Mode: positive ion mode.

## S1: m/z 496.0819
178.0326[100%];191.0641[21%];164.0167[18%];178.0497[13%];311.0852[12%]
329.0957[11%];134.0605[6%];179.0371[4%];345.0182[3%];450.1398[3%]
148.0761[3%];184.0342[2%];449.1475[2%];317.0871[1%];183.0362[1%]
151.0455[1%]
Precursor ion composition C21H12F2N7O6+; no structure assigned. RT = 1298 s.
Annotated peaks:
- 164.0167 = C5H4F2NO3+
- 329.0957 = C18H10FN6+

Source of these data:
Source given for the study: environmental samples
Method: hydroxyl derivatization
Title: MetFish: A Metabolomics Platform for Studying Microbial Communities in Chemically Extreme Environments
Tags: metabolomics, high-salt samples, microbial communities
